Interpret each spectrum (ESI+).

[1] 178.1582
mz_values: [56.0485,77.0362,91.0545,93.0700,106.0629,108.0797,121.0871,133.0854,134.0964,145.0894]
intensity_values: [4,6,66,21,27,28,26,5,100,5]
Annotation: C12H20N+; most likely C12H19N as [M+H]+. No structure assigned. Retention 1053 s.
Peak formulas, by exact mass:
  134.0964 C9H12N+ loss of C3H8
  108.0797 C7H10N+ loss of C5H10
  93.0700 C7H9+ loss of C5H11N
  91.0545 C7H7+ loss of C5H13N
  56.0485 C3H6N+

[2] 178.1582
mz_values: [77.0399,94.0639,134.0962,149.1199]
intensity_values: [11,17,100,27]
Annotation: C12H20N+; most likely C12H19N as [M+H]+. No structure assigned. Retention 1057 s.
Peak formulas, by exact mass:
  134.0962 C9H12N+ loss of C3H8
  94.0639 C6H8N+ loss of C6H12
Structure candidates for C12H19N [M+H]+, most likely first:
  N,N,4-triethylaniline, CCc1ccc(N(CC)CC)cc1: 0.27
  other: 0.73

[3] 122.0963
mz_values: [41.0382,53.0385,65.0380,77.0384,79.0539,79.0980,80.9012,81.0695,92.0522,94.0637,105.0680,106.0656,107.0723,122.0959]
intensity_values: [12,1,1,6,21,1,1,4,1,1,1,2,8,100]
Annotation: Ion formula C8H12N+; adduct and structure open. Class: Pyridines and derivatives. Retention 1060 s.
Peak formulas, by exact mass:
  122.0959 C8H12N+ (precursor)
  106.0656 C7H8N+ loss of CH4
  94.0637 C6H8N+ loss of C2H4
  81.0695 C6H9+ loss of C2H3N
  79.0539 C6H7+ loss of C2H5N
  77.0384 C6H5+ loss of C2H7N
  53.0385 C4H5+ loss of C4H7N
  41.0382 C3H5+ loss of C5H7N

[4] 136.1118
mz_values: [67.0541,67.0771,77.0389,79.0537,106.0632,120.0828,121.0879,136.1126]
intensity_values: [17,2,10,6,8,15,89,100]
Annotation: Ion formula C9H14N+; adduct and structure open. Retention 1054 s.
Peak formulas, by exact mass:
  136.1126 C9H14N+ (precursor)
  79.0537 C6H7+ loss of C3H7N
  77.0389 C6H5+ loss of C3H9N
  67.0541 C5H7+ loss of C4H7N

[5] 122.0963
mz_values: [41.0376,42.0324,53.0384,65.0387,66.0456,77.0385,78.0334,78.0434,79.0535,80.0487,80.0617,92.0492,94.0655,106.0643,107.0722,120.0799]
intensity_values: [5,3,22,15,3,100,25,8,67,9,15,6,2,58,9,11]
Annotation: Ion formula C8H12N+; adduct and structure open. Class: Pyridines and derivatives. Retention 1060 s.
Peak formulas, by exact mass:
  106.0643 C7H8N+ loss of CH4
  92.0492 C6H6N+ loss of C2H6
  80.0487 C5H6N+ loss of C3H6
  79.0535 C6H7+ loss of C2H5N
  78.0334 C5H4N+ loss of C3H8
  77.0385 C6H5+ loss of C2H7N
  65.0387 C5H5+ loss of C3H7N
  53.0384 C4H5+ loss of C4H7N
  41.0376 C3H5+ loss of C5H7N

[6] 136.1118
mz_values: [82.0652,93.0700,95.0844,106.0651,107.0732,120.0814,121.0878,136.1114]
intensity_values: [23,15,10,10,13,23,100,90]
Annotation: Ion formula C9H14N+; adduct and structure open. Retention 1057 s.
Peak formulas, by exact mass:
  136.1114 C9H14N+ (precursor)
  120.0814 C8H10N+ loss of CH4
  106.0651 C7H8N+ loss of C2H6
  95.0844 C7H11+ loss of C2H3N
  93.0700 C7H9+ loss of C2H5N
  82.0652 C5H8N+ loss of C4H6

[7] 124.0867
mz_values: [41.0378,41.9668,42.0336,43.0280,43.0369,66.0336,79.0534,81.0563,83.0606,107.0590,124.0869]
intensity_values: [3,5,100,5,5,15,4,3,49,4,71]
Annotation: Ion formula C6H10N3+; adduct and structure open. Retention 1058 s.
Peak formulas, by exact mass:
  124.0869 C6H10N3+ (precursor)
  83.0606 C4H7N2+ loss of C2H3N
  66.0336 C4H4N+ loss of C2H6N2
  42.0336 C2H4N+ loss of C4H6N2

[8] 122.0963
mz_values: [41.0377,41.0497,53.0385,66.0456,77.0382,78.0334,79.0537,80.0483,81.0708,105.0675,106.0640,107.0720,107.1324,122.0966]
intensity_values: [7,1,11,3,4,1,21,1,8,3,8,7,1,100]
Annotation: Ion formula C8H12N+; adduct and structure open. Class: Pyridines and derivatives. Retention 1054 s.
Peak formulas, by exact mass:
  122.0966 C8H12N+ (precursor)
  106.0640 C7H8N+ loss of CH4
  81.0708 C6H9+ loss of C2H3N
  80.0483 C5H6N+ loss of C3H6
  79.0537 C6H7+ loss of C2H5N
  77.0382 C6H5+ loss of C2H7N
  53.0385 C4H5+ loss of C4H7N
  41.0377 C3H5+ loss of C5H7N

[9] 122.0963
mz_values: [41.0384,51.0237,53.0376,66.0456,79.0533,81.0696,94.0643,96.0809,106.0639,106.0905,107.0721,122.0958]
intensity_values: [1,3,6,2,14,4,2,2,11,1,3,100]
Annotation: Ion formula C8H12N+; adduct and structure open. Class: Pyridines and derivatives. Retention 1061 s.
Peak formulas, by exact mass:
  122.0958 C8H12N+ (precursor)
  106.0639 C7H8N+ loss of CH4
  96.0809 C6H10N+ loss of C2H2
  94.0643 C6H8N+ loss of C2H4
  81.0696 C6H9+ loss of C2H3N
  79.0533 C6H7+ loss of C2H5N
  53.0376 C4H5+ loss of C4H7N
  51.0237 C4H3+ loss of C4H9N
  41.0384 C3H5+ loss of C5H7N

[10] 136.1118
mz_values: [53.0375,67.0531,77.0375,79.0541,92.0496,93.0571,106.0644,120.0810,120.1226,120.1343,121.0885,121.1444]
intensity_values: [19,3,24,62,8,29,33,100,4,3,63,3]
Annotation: Ion formula C9H14N+; adduct and structure open. Retention 1056 s.
Peak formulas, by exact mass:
  120.0810 C8H10N+ loss of CH4
  106.0644 C7H8N+ loss of C2H6
  92.0496 C6H6N+ loss of C3H8
  79.0541 C6H7+ loss of C3H7N
  77.0375 C6H5+ loss of C3H9N
  53.0375 C4H5+ loss of C5H9N

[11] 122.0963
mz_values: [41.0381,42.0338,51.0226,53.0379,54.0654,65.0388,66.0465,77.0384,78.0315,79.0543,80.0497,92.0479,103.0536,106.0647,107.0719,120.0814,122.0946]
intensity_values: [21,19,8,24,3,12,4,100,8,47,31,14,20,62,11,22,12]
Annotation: Ion formula C8H12N+; adduct and structure open. Class: Pyridines and derivatives. Retention 1056 s.
Peak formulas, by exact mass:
  106.0647 C7H8N+ loss of CH4
  80.0497 C5H6N+ loss of C3H6
  79.0543 C6H7+ loss of C2H5N
  77.0384 C6H5+ loss of C2H7N
  65.0388 C5H5+ loss of C3H7N
  53.0379 C4H5+ loss of C4H7N
  51.0226 C4H3+ loss of C4H9N
  42.0338 C2H4N+ loss of C6H8
  41.0381 C3H5+ loss of C5H7N

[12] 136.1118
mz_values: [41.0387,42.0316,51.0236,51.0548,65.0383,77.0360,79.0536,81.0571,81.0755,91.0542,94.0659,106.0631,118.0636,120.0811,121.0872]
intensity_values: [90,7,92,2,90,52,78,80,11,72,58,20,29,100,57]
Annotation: Ion formula C9H14N+; adduct and structure open. Retention 1054 s.
Peak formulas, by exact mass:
  120.0811 C8H10N+ loss of CH4
  94.0659 C6H8N+ loss of C3H6
  91.0542 C7H7+ loss of C2H7N
  79.0536 C6H7+ loss of C3H7N
  65.0383 C5H5+ loss of C4H9N
  51.0236 C4H3+ loss of C5H11N
  41.0387 C3H5+ loss of C6H9N

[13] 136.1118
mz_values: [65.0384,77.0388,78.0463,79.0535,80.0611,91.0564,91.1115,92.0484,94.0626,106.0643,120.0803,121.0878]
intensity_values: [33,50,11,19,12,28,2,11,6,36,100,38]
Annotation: Ion formula C9H14N+; adduct and structure open. Retention 1052 s.
Peak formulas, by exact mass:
  120.0803 C8H10N+ loss of CH4
  106.0643 C7H8N+ loss of C2H6
  92.0484 C6H6N+ loss of C3H8
  79.0535 C6H7+ loss of C3H7N
  77.0388 C6H5+ loss of C3H9N
  65.0384 C5H5+ loss of C4H9N

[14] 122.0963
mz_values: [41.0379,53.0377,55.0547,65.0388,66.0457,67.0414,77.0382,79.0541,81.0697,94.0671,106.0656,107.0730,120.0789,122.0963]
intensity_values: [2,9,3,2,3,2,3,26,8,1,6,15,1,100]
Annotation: Ion formula C8H12N+; adduct and structure open. Class: Pyridines and derivatives. Retention 1056 s.
Peak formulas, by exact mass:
  122.0963 C8H12N+ (precursor)
  106.0656 C7H8N+ loss of CH4
  81.0697 C6H9+ loss of C2H3N
  79.0541 C6H7+ loss of C2H5N
  77.0382 C6H5+ loss of C2H7N
  65.0388 C5H5+ loss of C3H7N
  55.0547 C4H7+ loss of C4H5N
  53.0377 C4H5+ loss of C4H7N
  41.0379 C3H5+ loss of C5H7N

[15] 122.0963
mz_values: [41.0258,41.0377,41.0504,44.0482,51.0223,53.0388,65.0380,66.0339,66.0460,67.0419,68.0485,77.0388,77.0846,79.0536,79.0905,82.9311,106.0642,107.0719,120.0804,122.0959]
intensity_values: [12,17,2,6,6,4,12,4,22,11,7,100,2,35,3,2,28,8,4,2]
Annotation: Ion formula C8H12N+; adduct and structure open. Class: Pyridines and derivatives. Retention 1062 s.
Peak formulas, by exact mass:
  122.0959 C8H12N+ (precursor)
  106.0642 C7H8N+ loss of CH4
  79.0536 C6H7+ loss of C2H5N
  77.0388 C6H5+ loss of C2H7N
  65.0380 C5H5+ loss of C3H7N
  53.0388 C4H5+ loss of C4H7N
  51.0223 C4H3+ loss of C4H9N
  44.0482 C2H6N+ loss of C6H6
  41.0377 C3H5+ loss of C5H7N

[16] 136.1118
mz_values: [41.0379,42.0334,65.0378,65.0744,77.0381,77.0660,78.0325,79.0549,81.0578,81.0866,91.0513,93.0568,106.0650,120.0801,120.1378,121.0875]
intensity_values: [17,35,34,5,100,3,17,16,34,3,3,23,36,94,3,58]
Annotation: Ion formula C9H14N+; adduct and structure open. Retention 1058 s.
Peak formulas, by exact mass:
  120.0801 C8H10N+ loss of CH4
  106.0650 C7H8N+ loss of C2H6
  79.0549 C6H7+ loss of C3H7N
  78.0325 C5H4N+ loss of C4H10
  77.0381 C6H5+ loss of C3H9N
  65.0378 C5H5+ loss of C4H9N
  42.0334 C2H4N+ loss of C7H10
  41.0379 C3H5+ loss of C6H9N

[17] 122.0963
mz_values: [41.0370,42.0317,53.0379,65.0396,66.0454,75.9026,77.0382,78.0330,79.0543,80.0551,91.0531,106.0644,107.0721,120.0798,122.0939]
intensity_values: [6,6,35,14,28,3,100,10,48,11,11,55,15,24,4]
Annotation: C8H12N+; most likely C8H11N as [M+H]+. No structure assigned. Class: Pyridines and derivatives. Retention 1054 s.
Peak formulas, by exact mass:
  106.0644 C7H8N+ loss of CH4
  91.0531 C7H7+ loss of CH5N
  79.0543 C6H7+ loss of C2H5N
  78.0330 C5H4N+ loss of C3H8
  77.0382 C6H5+ loss of C2H7N
  65.0396 C5H5+ loss of C3H7N
  53.0379 C4H5+ loss of C4H7N
Structure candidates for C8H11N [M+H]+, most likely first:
  2,4,6-Trimethylpyridine, Cc1cc(C)nc(C)c1: 0.28
  2,3,6-trimethylpyridine, Cc1ccc(C)c(C)n1: 0.06
  2,3,5-Trimethylpyridine, Cc1cnc(C)c(C)c1: 0.04
  other: 0.62

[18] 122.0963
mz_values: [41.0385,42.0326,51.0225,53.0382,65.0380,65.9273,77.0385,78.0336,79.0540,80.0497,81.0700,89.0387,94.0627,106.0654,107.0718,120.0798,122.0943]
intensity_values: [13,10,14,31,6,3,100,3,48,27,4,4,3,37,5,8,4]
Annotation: Ion formula C8H12N+; adduct and structure open. Class: Pyridines and derivatives. Retention 1058 s.
Peak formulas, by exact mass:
  106.0654 C7H8N+ loss of CH4
  80.0497 C5H6N+ loss of C3H6
  79.0540 C6H7+ loss of C2H5N
  77.0385 C6H5+ loss of C2H7N
  65.0380 C5H5+ loss of C3H7N
  53.0382 C4H5+ loss of C4H7N
  51.0225 C4H3+ loss of C4H9N
  42.0326 C2H4N+ loss of C6H8
  41.0385 C3H5+ loss of C5H7N

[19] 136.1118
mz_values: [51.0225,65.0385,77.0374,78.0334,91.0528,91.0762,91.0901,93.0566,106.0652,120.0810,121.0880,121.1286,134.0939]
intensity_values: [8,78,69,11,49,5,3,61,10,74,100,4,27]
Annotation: Ion formula C9H14N+; adduct and structure open. Retention 1059 s.
Peak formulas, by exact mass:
  120.0810 C8H10N+ loss of CH4
  106.0652 C7H8N+ loss of C2H6
  91.0528 C7H7+ loss of C2H7N
  78.0334 C5H4N+ loss of C4H10
  77.0374 C6H5+ loss of C3H9N
  65.0385 C5H5+ loss of C4H9N
  51.0225 C4H3+ loss of C5H11N

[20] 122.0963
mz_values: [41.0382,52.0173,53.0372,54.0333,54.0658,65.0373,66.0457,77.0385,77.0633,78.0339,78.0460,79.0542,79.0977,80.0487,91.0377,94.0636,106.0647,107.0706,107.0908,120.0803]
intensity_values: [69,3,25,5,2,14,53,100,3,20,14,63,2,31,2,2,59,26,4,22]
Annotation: C8H12N+; most likely C8H11N as [M+H]+. No structure assigned. Class: Pyridines and derivatives. Retention 1053 s.
Peak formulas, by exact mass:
  106.0647 C7H8N+ loss of CH4
  80.0487 C5H6N+ loss of C3H6
  79.0542 C6H7+ loss of C2H5N
  78.0339 C5H4N+ loss of C3H8
  77.0385 C6H5+ loss of C2H7N
  65.0373 C5H5+ loss of C3H7N
  54.0333 C3H4N+ loss of C5H8
  53.0372 C4H5+ loss of C4H7N
  41.0382 C3H5+ loss of C5H7N
Structure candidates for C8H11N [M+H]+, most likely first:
  2,4,6-Trimethylpyridine, Cc1cc(C)nc(C)c1: 0.28
  2,3,6-trimethylpyridine, Cc1ccc(C)c(C)n1: 0.06
  2,3,5-Trimethylpyridine, Cc1cnc(C)c(C)c1: 0.04
  other: 0.62

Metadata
Organism or sample type: Aspergillus section Flavi
MS platform: Agilent Quadrupole Time-of-Flight LC/MS
Material: agar culture plugs
Medium: Czapek yeast agar (CYA)
Extract: isopropanol:ethyl acetate (1:3) with 1% formic acid
Time: 7 days
Dataset: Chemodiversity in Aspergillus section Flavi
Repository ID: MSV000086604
